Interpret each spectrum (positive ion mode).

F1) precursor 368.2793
85.0283:999[C4H5O2+] 368.2807:501[precursor] 189.1619:111 109.1010:106[C8H13+] 109.0640:88[C7H9O+] 60.0808:82[C3H10N+] 95.0850:80[C7H11+] 97.1012:79[C7H13+] 147.1144:75 100.1114:72[C6H14N+] 309.0391:70 86.0960:68[C5H12N+] 291.1149:66 345.1765:60 192.0433:50 309.2020:48 179.1420:46[C12H19O+] 85.0595:44
Annotation?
The ion is C21H38NO4+. Class: Fatty Acyls. Confidence 0.97.

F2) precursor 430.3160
430.3149:999[precursor] 269.2092:261 85.0286:245[C4H5O2+] 60.0807:126[C3H10N+] 353.2272:68 125.0953:31[C8H13O+] 325.2354:27[C19H33O4+] 149.1306:23 162.1139:21 111.0802:19[C7H11O+] 81.0701:19[C6H9+] 255.1563:19 231.2106:19[C17H27+] 57.0698:18[C4H9+] 223.2067:18 85.1026:17 215.1784:16[C16H23+] 71.0837:15
Best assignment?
acylcarnitine; CAR 16:1;O2; C23H43NO6; [M+H]+.

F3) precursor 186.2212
186.2204:999[precursor] 130.1584:744[C8H20N+ loss of C4H8] 57.0701:476[C4H9+] 41.0390:200[C3H5+] 43.0548:143[C3H7+] 74.0966:102[C4H12N+] 116.9631:87 67.0539:54 72.0451:52 154.9798:48 71.0494:40 93.0538:37 114.9447:36 128.1442:35 69.0687:33 110.9656:28 84.9598:24 146.0618:23
Identity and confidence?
The ion is C12H28N+. Class: Organonitrogen compounds. Confidence 1.00.

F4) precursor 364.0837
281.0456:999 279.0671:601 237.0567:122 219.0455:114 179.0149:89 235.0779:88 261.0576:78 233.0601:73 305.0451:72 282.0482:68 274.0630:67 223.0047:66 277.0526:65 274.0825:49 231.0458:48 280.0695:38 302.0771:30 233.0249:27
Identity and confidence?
No confident match or formula.

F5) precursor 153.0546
135.0437:999[C8H7O2+ loss of H2O] 65.0387:427[C5H5+ loss of C3H4O3] 93.0336:384[C6H5O+ loss of C2H4O2] 43.0183:374[C2H3O+] 77.0379:95[C6H5+ loss of C2H4O3] 153.0551:90[precursor] 107.0484:72[C7H7O+ loss of CH2O2] 83.9300:53 79.0541:45[C6H7+ loss of C2H2O3] 106.9549:28 83.0471:24 49.0053:21
What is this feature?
The ion is C8H9O3+. Confidence 1.00.

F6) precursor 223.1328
223.1321:999[precursor] 135.0428:899[C8H7O2+ loss of C5H12O] 205.1208:679[C13H17O2+ loss of H2O] 153.0536:540[C8H9O3+ loss of C5H10] 167.0709:502 57.0699:410[C4H9+] 41.0388:409[C3H5+] 43.0184:191[C2H3O+] 69.0699:174[C5H9+] 121.0653:142[C8H9O+] 149.0582:135 93.0340:132[C6H5O+] 81.0690:131[C6H9+] 121.0267:130 43.0543:125[C3H7+] 55.0541:122[C4H7+] 93.0680:106 137.0579:105
Best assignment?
The ion is C13H19O3+. Confidence 0.99.

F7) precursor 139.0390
65.0387:999[C5H5+ loss of C2H2O3] 43.0183:334 55.0548:260[C4H7+ loss of C3O3] 93.0331:190[C6H5O+ loss of CH2O2] 121.0284:148[C7H5O2+ loss of H2O] 41.0393:131[C3H5+ loss of C4H2O3] 83.0493:81[C5H7O+ loss of C2O2] 139.0412:71 53.0403:52 111.0431:37[C6H7O2+ loss of CO] 67.9332:34 84.0407:33 82.9415:32 67.0534:30[C5H7+ loss of C2O3] 97.0638:29 97.0109:23
Identity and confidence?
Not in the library, but it fragments like patulin (O=C1C=C2C(=CCOC2O)O1) offset by -15.9949 = -O. Ion C7H7O3+, neutral C7H6O3. The scaffold is a hypothesis. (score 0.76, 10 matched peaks).

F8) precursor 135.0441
65.0389:999[C5H5+ loss of C3H2O2] 43.0183:502[C2H3O+ loss of C6H4O] 77.0380:242[C6H5+ loss of C2H2O2] 93.0333:176[C6H5O+ loss of C2H2O] 91.0540:131[C7H7+ loss of CO2] 135.0417:59 45.0335:54 79.0545:52[C6H7+ loss of C2O2] 93.0549:39 107.0484:38 55.0542:36 53.0022:29 117.0332:22 106.0764:21 51.0225:20
What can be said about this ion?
The ion is C8H7O2+. Confidence 1.00.

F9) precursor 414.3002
119.0856:999[C9H11+] 76.0398:872[C2H6NO2+] 414.2985:491[precursor] 339.2672:434[C24H35O+ loss of C2H5NO2] 321.2555:420[C24H33+ loss of C2H7NO3] 158.0803:271[C7H12NO3+] 201.1632:215[C15H21+] 149.1325:208[C11H17+] 215.1750:180 156.0669:169 105.0689:162[C8H9+] 161.1317:141[C12H17+] 85.0662:124 175.1477:122[C13H19+] 185.1302:122 107.0845:120[C8H11+] 177.1258:114 227.1776:102
Annotation?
The ion is C26H40NO3+. Class: Steroids and steroid derivatives. Confidence 1.00.

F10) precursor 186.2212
186.2204:999[precursor] 130.1588:492[C8H20N+ loss of C4H8] 57.0701:190[C4H9+] 41.0393:74[C3H5+] 74.0958:60[C4H12N+] 126.9485:54 110.9522:54 72.0807:54[C4H10N+] 138.9814:45 168.1354:42 55.0177:39 56.9640:37 96.9355:36 113.0069:34 93.0573:32 99.9642:29 95.0847:29 95.9460:26
Which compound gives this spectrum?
The ion is C12H28N+. Class: Organonitrogen compounds. Confidence 1.00.

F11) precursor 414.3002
119.0855:999[C9H11+] 414.2986:936[precursor] 76.0393:863[C2H6NO2+] 339.2664:529[C24H35O+ loss of C2H5NO2] 321.2537:291 215.1787:280[C16H23+] 159.1155:270[C12H15+] 158.0811:259[C7H12NO3+] 107.0855:233[C8H11+] 201.1616:208 185.1336:187 147.1170:183[C11H15+] 135.0788:179 229.1937:167[C17H25+] 161.1310:165 252.1582:158[C14H22NO3+] 121.1014:153[C9H13+] 177.1263:139[C12H17O+]
Identity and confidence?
The ion is C26H40NO3+. Class: Steroids and steroid derivatives. Confidence 1.00.

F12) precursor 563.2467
387.2130:999[C21H32NaO5+] 563.2441:174[precursor] 388.2181:144 369.1966:70
Best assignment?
C27H40NaO11+; most likely C27H40O11 as [M+Na]+. No structure assigned. Confidence 0.95.
Possible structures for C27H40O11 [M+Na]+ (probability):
- CC12CCC(OC3OC(C(=O)O)C(O)C(O)C3O)CC1CCC1C2C(=O)CC2(C)C1CCC2(O)C(=O)CO, p=0.14
- something else, p=0.86

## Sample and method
Organism or sample type: Homo sapiens
Mass spectrometer: 6545 Q-TOF LC/MS
Dataset: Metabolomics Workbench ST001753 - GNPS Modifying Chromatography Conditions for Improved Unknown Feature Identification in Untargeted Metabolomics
